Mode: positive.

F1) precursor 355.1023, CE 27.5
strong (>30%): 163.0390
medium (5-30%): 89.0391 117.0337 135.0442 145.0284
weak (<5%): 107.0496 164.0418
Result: Neutral formula C16H18O9 ([M+H]+); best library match Chlorogenic Acid, SMILES O=C(C=Cc1ccc(O)c(O)c1)OC1CC(O)(C(=O)O)CC(O)C1O. Ambiguous: Cryptochlorogenic acid (O=C(C=Cc1ccc(O)c(O)c1)OC1C(O)CC(O)(C(=O)O)CC1O) fits too. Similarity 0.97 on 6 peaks.
Assigned peaks: m/z 163.0390 C9H7O3+; m/z 145.0284 C9H5O2+; m/z 135.0442 C8H7O2+; m/z 117.0337 C8H5O+; m/z 107.0496 C7H7O+; m/z 89.0391 C7H5+

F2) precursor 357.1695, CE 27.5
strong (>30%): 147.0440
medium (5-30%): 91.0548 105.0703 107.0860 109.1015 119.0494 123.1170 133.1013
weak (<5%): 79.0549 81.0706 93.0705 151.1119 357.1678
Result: Composition C21H25O5+; not identified further. Class: Cinnamic acids and derivatives. Confidence 0.99.
Assigned peaks: m/z 357.1678 C21H25O5+ (precursor); m/z 147.0440 C9H7O2+; m/z 133.1013 C10H13+; m/z 123.1170 C9H15+; m/z 119.0494 C8H7O+; m/z 109.1015 C8H13+; m/z 107.0860 C8H11+; m/z 105.0703 C8H9+; m/z 91.0548 C7H7+; m/z 79.0549 C6H7+

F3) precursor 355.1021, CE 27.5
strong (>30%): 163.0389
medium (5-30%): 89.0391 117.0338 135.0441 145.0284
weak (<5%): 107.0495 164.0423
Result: [M+H]+ of Chlorogenic Acid (C16H18O9); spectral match. O=C(C=Cc1ccc(O)c(O)c1)OC1CC(O)(C(=O)O)CC(O)C1O Alternative with the same formula: Cryptochlorogenic acid (O=C(C=Cc1ccc(O)c(O)c1)OC1C(O)CC(O)(C(=O)O)CC1O). Belongs to Organooxygen compounds. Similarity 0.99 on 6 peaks.
Assigned peaks: m/z 163.0389 C9H7O3+; m/z 145.0284 C9H5O2+; m/z 135.0441 C8H7O2+; m/z 117.0338 C8H5O+; m/z 107.0495 C7H7O+; m/z 89.0391 C7H5+

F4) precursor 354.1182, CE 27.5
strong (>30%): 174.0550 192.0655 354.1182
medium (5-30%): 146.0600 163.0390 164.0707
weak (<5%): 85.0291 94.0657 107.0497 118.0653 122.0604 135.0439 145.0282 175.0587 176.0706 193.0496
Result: Composition C16H20NO8+; not identified further. Confidence 1.00.
Assigned peaks: m/z 354.1182 C16H20NO8+ (precursor); m/z 193.0496 C10H9O4+; m/z 192.0655 C10H10NO3+; m/z 174.0550 C10H8NO2+; m/z 164.0707 C9H10NO2+; m/z 163.0390 C9H7O3+; m/z 146.0600 C9H8NO+; m/z 122.0604 C7H8NO+; m/z 118.0653 C8H8N+; m/z 94.0657 C6H8N+

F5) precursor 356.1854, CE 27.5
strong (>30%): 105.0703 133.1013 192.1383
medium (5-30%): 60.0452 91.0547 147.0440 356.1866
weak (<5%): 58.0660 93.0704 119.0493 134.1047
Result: Composition C21H26NO4+; not identified further. Confidence 1.00.
Assigned peaks: m/z 356.1866 C21H26NO4+ (precursor); m/z 192.1383 C12H18NO+; m/z 147.0440 C9H7O2+; m/z 133.1013 C10H13+; m/z 105.0703 C8H9+; m/z 93.0704 C7H9+; m/z 91.0547 C7H7+; m/z 60.0452 C2H6NO+; m/z 58.0660 C3H8N+

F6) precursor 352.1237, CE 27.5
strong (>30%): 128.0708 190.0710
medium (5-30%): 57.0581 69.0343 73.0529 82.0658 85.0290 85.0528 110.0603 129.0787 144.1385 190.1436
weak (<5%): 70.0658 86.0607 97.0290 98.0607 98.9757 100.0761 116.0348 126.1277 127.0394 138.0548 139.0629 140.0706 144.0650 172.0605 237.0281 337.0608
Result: Composition C13H22NO10+; not identified further. Confidence 0.96.
Assigned peaks: m/z 190.1436 C9H20NO3+; m/z 190.0710 C7H12NO5+; m/z 172.0605 C7H10NO4+; m/z 144.1385 C8H18NO+; m/z 144.0650 C6H10NO3+; m/z 140.0706 C7H10NO2+; m/z 128.0708 C6H10NO2+; m/z 110.0603 C6H8NO+; m/z 100.0761 C5H10NO+; m/z 98.0607 C5H8NO+; m/z 85.0290 C4H5O2+; m/z 82.0658 C5H8N+; m/z 70.0658 C4H8N+; m/z 69.0343 C4H5O+

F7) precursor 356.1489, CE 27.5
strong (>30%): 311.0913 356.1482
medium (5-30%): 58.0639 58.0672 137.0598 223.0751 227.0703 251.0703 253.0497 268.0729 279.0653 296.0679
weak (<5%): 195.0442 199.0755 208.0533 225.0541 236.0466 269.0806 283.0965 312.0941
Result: Composition C20H22NO5+; not identified further. Confidence 0.99.
Assigned peaks: m/z 356.1482 C20H22NO5+ (precursor); m/z 311.0913 C18H15O5+ (loss of C2H7N); m/z 279.0653 C17H11O4+ (loss of C3H11NO); m/z 253.0497 C15H9O4+; m/z 251.0703 C16H11O3+; m/z 227.0703 C14H11O3+; m/z 223.0751 C15H11O2+; m/z 199.0755 C13H11O2+; m/z 137.0598 C8H9O2+

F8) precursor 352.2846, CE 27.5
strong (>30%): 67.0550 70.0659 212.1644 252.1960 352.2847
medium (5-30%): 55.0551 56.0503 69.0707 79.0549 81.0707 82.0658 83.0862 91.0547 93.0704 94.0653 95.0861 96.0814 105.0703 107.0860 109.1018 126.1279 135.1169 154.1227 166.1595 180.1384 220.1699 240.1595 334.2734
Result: Composition C21H38NO3+; not identified further. Confidence 1.00.
Assigned peaks: m/z 352.2847 C21H38NO3+ (precursor); m/z 334.2734 C21H36NO2+ (loss of H2O); m/z 252.1960 C15H26NO2+; m/z 240.1595 C13H22NO3+; m/z 220.1699 C14H22NO+; m/z 212.1644 C12H22NO2+; m/z 180.1384 C11H18NO+; m/z 166.1595 C11H20N+; m/z 154.1227 C9H16NO+; m/z 135.1169 C10H15+; m/z 126.1279 C8H16N+; m/z 109.1018 C8H13+; m/z 107.0860 C8H11+; m/z 105.0703 C8H9+; m/z 96.0814 C6H10N+; m/z 95.0861 C7H11+; m/z 94.0653 C6H8N+; m/z 93.0704 C7H9+; m/z 91.0547 C7H7+; m/z 83.0862 C6H11+; m/z 82.0658 C5H8N+; m/z 81.0707 C6H9+; m/z 79.0549 C6H7+; m/z 70.0659 C4H8N+; m/z 69.0707 C5H9+; m/z 67.0550 C5H7+; m/z 56.0503 C3H6N+; m/z 55.0551 C4H7+

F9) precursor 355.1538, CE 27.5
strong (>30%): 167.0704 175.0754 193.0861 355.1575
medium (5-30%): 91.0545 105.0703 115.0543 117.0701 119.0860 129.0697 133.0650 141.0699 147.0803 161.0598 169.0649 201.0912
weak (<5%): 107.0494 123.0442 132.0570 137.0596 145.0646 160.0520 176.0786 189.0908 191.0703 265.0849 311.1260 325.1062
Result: Composition C21H23O5+; not identified further. Confidence 0.99.
Assigned peaks: m/z 355.1575 C21H23O5+ (precursor); m/z 201.0912 C13H13O2+; m/z 193.0861 C11H13O3+; m/z 175.0754 C11H11O2+; m/z 169.0649 C12H9O+; m/z 167.0704 C9H11O3+; m/z 161.0598 C10H9O2+; m/z 147.0803 C10H11O+; m/z 141.0699 C11H9+; m/z 137.0596 C8H9O2+; m/z 133.0650 C9H9O+; m/z 129.0697 C10H9+; m/z 119.0860 C9H11+; m/z 117.0701 C9H9+; m/z 115.0543 C9H7+; m/z 105.0703 C8H9+; m/z 91.0545 C7H7+

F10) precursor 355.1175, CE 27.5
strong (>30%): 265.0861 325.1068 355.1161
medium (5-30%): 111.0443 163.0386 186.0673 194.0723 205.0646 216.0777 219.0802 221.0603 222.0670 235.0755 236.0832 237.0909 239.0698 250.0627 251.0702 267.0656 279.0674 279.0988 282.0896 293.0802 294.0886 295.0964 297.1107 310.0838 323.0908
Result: Composition C20H19O6+; not identified further. Confidence 1.00.
Assigned peaks: m/z 355.1161 C20H19O6+ (precursor); m/z 325.1068 C19H17O5+ (loss of CH2O); m/z 323.0908 C19H15O5+ (loss of CH4O); m/z 310.0838 C18H14O5+•; m/z 295.0964 C18H15O4+ (loss of C2H4O2); m/z 293.0802 C18H13O4+ (loss of C2H6O2); m/z 267.0656 C16H11O4+ (loss of C4H8O2); m/z 265.0861 C17H13O3+ (loss of C3H6O3); m/z 251.0702 C16H11O3+; m/z 239.0698 C15H11O3+; m/z 237.0909 C16H13O2+; m/z 236.0832 C16H12O2+•; m/z 235.0755 C16H11O2+; m/z 221.0603 C15H9O2+; m/z 219.0802 C16H11O+; m/z 205.0646 C15H9O+; m/z 163.0386 C9H7O3+; m/z 111.0443 C6H7O2+

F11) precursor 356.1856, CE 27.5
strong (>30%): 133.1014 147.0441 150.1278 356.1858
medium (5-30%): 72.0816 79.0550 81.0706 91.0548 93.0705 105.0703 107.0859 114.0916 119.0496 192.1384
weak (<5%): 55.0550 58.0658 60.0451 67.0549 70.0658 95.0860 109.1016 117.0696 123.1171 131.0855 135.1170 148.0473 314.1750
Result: Composition C21H26NO4+; not identified further. Class: Cinnamic acids and derivatives. Confidence 0.99.
Assigned peaks: m/z 356.1858 C21H26NO4+ (precursor); m/z 314.1750 C19H24NO3+ (loss of C2H2O); m/z 192.1384 C12H18NO+; m/z 150.1278 C10H16N+; m/z 147.0441 C9H7O2+; m/z 133.1014 C10H13+; m/z 119.0496 C8H7O+; m/z 114.0916 C6H12NO+; m/z 109.1016 C8H13+; m/z 107.0859 C8H11+; m/z 105.0703 C8H9+; m/z 93.0705 C7H9+; m/z 91.0548 C7H7+; m/z 81.0706 C6H9+; m/z 79.0550 C6H7+; m/z 72.0816 C4H10N+

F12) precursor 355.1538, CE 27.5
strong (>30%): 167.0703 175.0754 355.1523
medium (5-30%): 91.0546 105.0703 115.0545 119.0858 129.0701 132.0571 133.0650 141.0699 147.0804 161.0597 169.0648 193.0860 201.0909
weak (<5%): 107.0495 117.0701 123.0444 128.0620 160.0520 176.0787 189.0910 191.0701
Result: Composition C21H23O5+; not identified further. Confidence 0.99.
Assigned peaks: m/z 355.1523 C21H23O5+ (precursor); m/z 201.0909 C13H13O2+; m/z 193.0860 C11H13O3+; m/z 175.0754 C11H11O2+; m/z 169.0648 C12H9O+; m/z 167.0703 C9H11O3+; m/z 161.0597 C10H9O2+; m/z 147.0804 C10H11O+; m/z 141.0699 C11H9+; m/z 133.0650 C9H9O+; m/z 129.0701 C10H9+; m/z 119.0858 C9H11+; m/z 117.0701 C9H9+; m/z 115.0545 C9H7+; m/z 105.0703 C8H9+; m/z 91.0546 C7H7+

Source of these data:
Study organism: Michelia maudiae
Instrument: Q Exactive
Project: Reference metabolome of Michelia maudiae, several tissues, redundant spectra removed
